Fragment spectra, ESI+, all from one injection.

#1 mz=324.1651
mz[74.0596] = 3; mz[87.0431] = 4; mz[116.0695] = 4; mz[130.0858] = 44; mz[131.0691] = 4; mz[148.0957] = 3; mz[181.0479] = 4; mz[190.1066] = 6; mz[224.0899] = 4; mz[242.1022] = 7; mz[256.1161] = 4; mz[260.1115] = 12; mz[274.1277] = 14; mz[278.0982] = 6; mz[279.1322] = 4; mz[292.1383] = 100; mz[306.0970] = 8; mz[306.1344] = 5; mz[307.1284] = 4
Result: Ion C13H26NO8+, likely [M+H]+ of C13H25NO8; structure open. Likely class: Organooxygen compounds. Elutes at 70 s.
Peaks:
130.0858 = C6H12NO2+
131.0691 = C6H11O3+
190.1066 = C8H16NO4+
224.0899 = C11H14NO4+
242.1022 = C11H16NO5+ (loss of C2H10O3)
260.1115 = C11H18NO6+ (loss of C2H8O2)
274.1277 = C12H20NO6+ (loss of CH6O2)
292.1383 = C12H22NO7+ (loss of CH4O)

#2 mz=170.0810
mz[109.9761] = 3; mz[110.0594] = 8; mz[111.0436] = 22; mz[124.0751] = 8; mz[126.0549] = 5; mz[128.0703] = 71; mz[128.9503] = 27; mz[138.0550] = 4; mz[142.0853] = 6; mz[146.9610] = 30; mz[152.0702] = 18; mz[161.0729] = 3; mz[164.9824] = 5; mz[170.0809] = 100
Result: Composition C8H12NO3+; not identified further. Elutes at 85 s.
Peaks:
110.0594 = C6H8NO+ (loss of C2H4O2)
111.0436 = C6H7O2+ (loss of C2H5NO)
124.0751 = C7H10NO+ (loss of CH2O2)
126.0549 = C6H8NO2+ (loss of C2H4O)
128.0703 = C6H10NO2+ (loss of C2H2O)
138.0550 = C7H8NO2+ (loss of CH4O)
142.0853 = C7H12NO2+ (loss of CO)
152.0702 = C8H10NO2+ (loss of H2O)
170.0809 = precursor

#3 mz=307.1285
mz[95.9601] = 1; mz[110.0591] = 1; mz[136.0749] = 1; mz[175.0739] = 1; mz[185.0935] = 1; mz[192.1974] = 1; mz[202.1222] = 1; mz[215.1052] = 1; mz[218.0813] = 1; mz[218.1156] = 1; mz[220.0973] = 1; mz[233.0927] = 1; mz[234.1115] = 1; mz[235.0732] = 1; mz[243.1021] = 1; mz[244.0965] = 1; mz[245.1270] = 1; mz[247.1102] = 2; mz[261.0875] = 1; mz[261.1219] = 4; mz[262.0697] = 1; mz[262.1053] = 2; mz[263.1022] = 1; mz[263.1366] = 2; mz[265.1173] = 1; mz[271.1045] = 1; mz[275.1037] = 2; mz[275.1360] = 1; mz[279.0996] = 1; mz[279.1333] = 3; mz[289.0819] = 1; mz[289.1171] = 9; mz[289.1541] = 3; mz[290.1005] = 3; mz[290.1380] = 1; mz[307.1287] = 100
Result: Composition C15H19N2O5+; not identified further. Elutes at 114 s.
Peaks:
110.0591 = C6H8NO+
136.0749 = C8H10NO+
175.0739 = C11H11O2+
202.1222 = C13H16NO+
215.1052 = C14H15O2+ (loss of CH4N2O3)
234.1115 = C13H16NO3+ (loss of C2H3NO2)
244.0965 = C14H14NO3+ (loss of CH5NO2)
245.1270 = C14H17N2O2+ (loss of CH2O3)
261.1219 = C14H17N2O3+ (loss of CH2O2)
262.0697 = C13H12NO5+ (loss of C2H7N)
262.1053 = C14H16NO4+ (loss of CH3NO)
263.1022 = C13H15N2O4+ (loss of C2H4O)
265.1173 = C13H17N2O4+ (loss of C2H2O)
279.1333 = C14H19N2O4+ (loss of CO)
289.1171 = C15H17N2O4+ (loss of H2O)
290.1005 = C15H16NO5+ (loss of NH3)
307.1287 = precursor

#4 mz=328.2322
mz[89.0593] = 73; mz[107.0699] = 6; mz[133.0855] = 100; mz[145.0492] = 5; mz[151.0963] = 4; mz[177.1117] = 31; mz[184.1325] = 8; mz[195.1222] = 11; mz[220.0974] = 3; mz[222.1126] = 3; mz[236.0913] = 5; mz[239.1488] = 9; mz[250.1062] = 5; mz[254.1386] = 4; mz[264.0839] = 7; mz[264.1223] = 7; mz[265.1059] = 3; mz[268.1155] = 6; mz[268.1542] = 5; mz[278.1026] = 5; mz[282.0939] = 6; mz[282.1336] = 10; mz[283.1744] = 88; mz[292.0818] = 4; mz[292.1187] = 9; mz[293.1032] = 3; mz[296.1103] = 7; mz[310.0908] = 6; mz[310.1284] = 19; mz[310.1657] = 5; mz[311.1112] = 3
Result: Ion C14H34NO7+, likely [M+NH4]+ of C14H30O7; structure open. Likely class: Organooxygen compounds. Elutes at 158 s.
Peaks:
89.0593 = C4H9O2+
107.0699 = C4H11O3+
133.0855 = C6H13O3+
145.0492 = C6H9O4+
177.1117 = C8H17O4+
195.1222 = C8H19O5+
239.1488 = C10H23O6+ (loss of C4H11NO)
283.1744 = C12H27O7+ (loss of C2H7N)

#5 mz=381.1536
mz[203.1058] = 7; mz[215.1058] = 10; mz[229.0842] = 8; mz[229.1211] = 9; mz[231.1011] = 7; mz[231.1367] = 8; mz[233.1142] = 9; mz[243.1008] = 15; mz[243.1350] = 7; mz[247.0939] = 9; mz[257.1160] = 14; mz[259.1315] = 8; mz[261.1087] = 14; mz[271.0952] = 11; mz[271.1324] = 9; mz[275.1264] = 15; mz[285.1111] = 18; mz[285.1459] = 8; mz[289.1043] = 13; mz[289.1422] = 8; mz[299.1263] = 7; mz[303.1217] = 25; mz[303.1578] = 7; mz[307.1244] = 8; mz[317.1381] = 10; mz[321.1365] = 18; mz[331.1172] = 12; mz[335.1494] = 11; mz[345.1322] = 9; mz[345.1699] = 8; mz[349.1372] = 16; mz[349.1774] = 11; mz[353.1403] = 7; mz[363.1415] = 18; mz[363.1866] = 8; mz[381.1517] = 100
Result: Ion C19H25O8+, likely [M+H]+ of C19H24O8; structure open. Elutes at 329 s.
Peaks:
203.1058 = C13H15O2+
215.1058 = C14H15O2+
229.0842 = C14H13O3+
229.1211 = C15H17O2+
231.1011 = C14H15O3+
231.1367 = C15H19O2+
243.1008 = C15H15O3+
257.1160 = C16H17O3+
259.1315 = C16H19O3+
271.0952 = C16H15O4+
271.1324 = C17H19O3+
275.1264 = C16H19O4+
285.1111 = C17H17O4+ (loss of C2H8O4)
289.1422 = C17H21O4+ (loss of C2H4O4)
299.1263 = C18H19O4+ (loss of CH6O4)
303.1217 = C17H19O5+ (loss of C2H6O3)
303.1578 = C18H23O4+ (loss of CH2O4)
317.1381 = C18H21O5+ (loss of CH2O2 + H2O)
331.1172 = C18H19O6+ (loss of CH6O2)
345.1322 = C19H21O6+ (loss of 2 H2O)
363.1415 = C19H23O7+ (loss of H2O)
381.1517 = precursor

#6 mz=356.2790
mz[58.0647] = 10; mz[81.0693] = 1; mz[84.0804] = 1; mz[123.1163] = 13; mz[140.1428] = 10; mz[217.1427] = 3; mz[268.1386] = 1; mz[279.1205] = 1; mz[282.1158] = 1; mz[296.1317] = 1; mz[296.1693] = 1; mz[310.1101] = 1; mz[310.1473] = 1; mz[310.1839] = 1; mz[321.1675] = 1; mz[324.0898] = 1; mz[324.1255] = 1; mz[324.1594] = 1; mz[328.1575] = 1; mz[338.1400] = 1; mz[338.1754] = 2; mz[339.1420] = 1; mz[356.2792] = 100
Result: Ion C20H38NO4+, likely [M+H]+ of C20H37NO4; structure open. Likely class: Fatty Acyls. Elutes at 393 s.
Peaks:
58.0647 = C3H8N+
81.0693 = C6H9+
84.0804 = C5H10N+
123.1163 = C9H15+
140.1428 = C9H18N+
217.1427 = C11H21O4+
356.2792 = precursor
Ranked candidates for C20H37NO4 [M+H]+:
COC(=O)CCCCCCCCC(=O)OC1CC(C)(C)NC(C)(C)C1 (in silico) (0.18)
CC1(C)CC(OC(=O)CCCCCCCCCC(=O)O)CC(C)(C)N1 (in silico) (0.03)
none of these (0.79)

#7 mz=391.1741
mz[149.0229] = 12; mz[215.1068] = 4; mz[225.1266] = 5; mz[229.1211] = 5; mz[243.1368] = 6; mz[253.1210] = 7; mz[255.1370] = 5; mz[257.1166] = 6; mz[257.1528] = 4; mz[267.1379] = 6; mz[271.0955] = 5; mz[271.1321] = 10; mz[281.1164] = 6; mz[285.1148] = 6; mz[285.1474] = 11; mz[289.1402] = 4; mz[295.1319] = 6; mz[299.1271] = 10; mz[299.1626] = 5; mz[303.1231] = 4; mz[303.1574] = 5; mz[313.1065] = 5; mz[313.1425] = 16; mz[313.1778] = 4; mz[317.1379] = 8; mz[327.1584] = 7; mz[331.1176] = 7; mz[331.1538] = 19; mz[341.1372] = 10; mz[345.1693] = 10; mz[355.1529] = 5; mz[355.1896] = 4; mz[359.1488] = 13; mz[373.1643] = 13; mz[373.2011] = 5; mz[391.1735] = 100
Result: Composition C21H27O7+; not identified further. Elutes at 405 s.
Peaks:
149.0229 = C8H5O3+
225.1266 = C16H17O+
229.1211 = C15H17O2+
243.1368 = C16H19O2+
253.1210 = C17H17O2+
255.1370 = C17H19O2+
257.1166 = C16H17O3+
257.1528 = C17H21O2+
267.1379 = C18H19O2+
271.0955 = C16H15O4+
271.1321 = C17H19O3+
281.1164 = C18H17O3+
285.1474 = C18H21O3+
295.1319 = C19H19O3+ (loss of C2H8O4)
299.1271 = C18H19O4+ (loss of C3H8O3)
299.1626 = C19H23O3+ (loss of C2H4O4)
303.1574 = C18H23O4+ (loss of C3H4O3)
313.1065 = C18H17O5+ (loss of C3H10O2)
313.1425 = C19H21O4+ (loss of C2H6O3)
313.1778 = C20H25O3+ (loss of CH2O4)
317.1379 = C18H21O5+ (loss of C3H6O2)
327.1584 = C20H23O4+ (loss of CH2O2 + H2O)
331.1176 = C18H19O6+ (loss of C3H8O)
331.1538 = C19H23O5+ (loss of C2H4O2)
341.1372 = C20H21O5+ (loss of CH6O2)
345.1693 = C20H25O5+ (loss of CH2O2)
355.1529 = C21H23O5+ (loss of 2 H2O)
359.1488 = C20H23O6+ (loss of CH4O)
373.1643 = C21H25O6+ (loss of H2O)
391.1735 = precursor

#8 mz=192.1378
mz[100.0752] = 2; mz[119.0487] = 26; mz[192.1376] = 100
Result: Composition C12H18NO+; not identified further. Likely class: Benzene and substituted derivatives. Elutes at 418 s.
Peaks:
100.0752 = C5H10NO+ (loss of C7H8)
119.0487 = C8H7O+ (loss of C4H11N)
192.1376 = precursor

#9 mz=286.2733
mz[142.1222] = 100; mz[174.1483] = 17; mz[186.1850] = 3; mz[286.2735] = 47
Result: Composition C17H36NO2+; not identified further. Elutes at 493 s.
Peaks:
142.1222 = C8H16NO+
174.1483 = C9H20NO2+
286.2735 = precursor

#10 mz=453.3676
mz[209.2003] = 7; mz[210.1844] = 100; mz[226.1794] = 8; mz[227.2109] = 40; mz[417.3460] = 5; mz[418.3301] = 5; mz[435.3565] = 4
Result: Tentative composition C26H49N2O4+. Elutes at 535 s.
Peaks:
209.2003 = C13H25N2+
210.1844 = C13H24NO+
226.1794 = C13H24NO2+
227.2109 = C13H27N2O+
417.3460 = C26H45N2O2+ (loss of 2 H2O)
418.3301 = C26H44NO3+ (loss of H2O + NH3)
435.3565 = C26H47N2O3+ (loss of H2O)

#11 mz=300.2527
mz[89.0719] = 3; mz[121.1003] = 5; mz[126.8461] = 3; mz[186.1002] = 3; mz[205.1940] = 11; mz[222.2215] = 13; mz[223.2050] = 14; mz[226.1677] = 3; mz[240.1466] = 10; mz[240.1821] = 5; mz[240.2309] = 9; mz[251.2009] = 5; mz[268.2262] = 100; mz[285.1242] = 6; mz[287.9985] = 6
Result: Composition C17H34NO3+; not identified further. Elutes at 565 s.
Peaks:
121.1003 = C9H13+
205.1940 = C15H25+ (loss of C2H9NO3)
222.2215 = C15H28N+ (loss of C2H6O3)
223.2050 = C15H27O+ (loss of C2H7NO2)
240.2309 = C15H30NO+ (loss of C2H4O2)
268.2262 = C16H30NO2+ (loss of CH4O)
Ranked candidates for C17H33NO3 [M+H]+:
9-(octylamino)-9-oxononanoic acid, CCCCCCCCNC(=O)CCCCCCCC(=O)O (0.11)
none of these (0.89)

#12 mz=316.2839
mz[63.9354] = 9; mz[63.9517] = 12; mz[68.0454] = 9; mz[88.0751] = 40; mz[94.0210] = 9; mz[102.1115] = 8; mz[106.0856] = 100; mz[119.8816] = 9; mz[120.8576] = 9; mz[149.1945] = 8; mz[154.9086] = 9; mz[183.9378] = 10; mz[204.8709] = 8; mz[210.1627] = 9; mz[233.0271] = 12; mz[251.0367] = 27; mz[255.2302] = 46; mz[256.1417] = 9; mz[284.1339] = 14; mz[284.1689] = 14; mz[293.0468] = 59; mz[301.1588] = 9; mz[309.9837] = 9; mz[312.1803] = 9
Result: Ion C18H38NO3+, likely [M+H]+ of C18H37NO3; structure open. Likely class: Fatty Acyls. Elutes at 572 s.
Peaks:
88.0751 = C4H10NO+
106.0856 = C4H12NO2+
255.2302 = C16H31O2+ (loss of C2H7NO)
Ranked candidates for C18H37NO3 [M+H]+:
N,N-bis(2-hydroxyethyl)tetradecanamide, CCCCCCCCCCCCCC(=O)N(CCO)CCO (0.24)
none of these (0.76)

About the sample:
Source given for the study: environmental samples
Mass spectrometer: Q Exactive
Material: deep seawater dissolved organic matter
Setting: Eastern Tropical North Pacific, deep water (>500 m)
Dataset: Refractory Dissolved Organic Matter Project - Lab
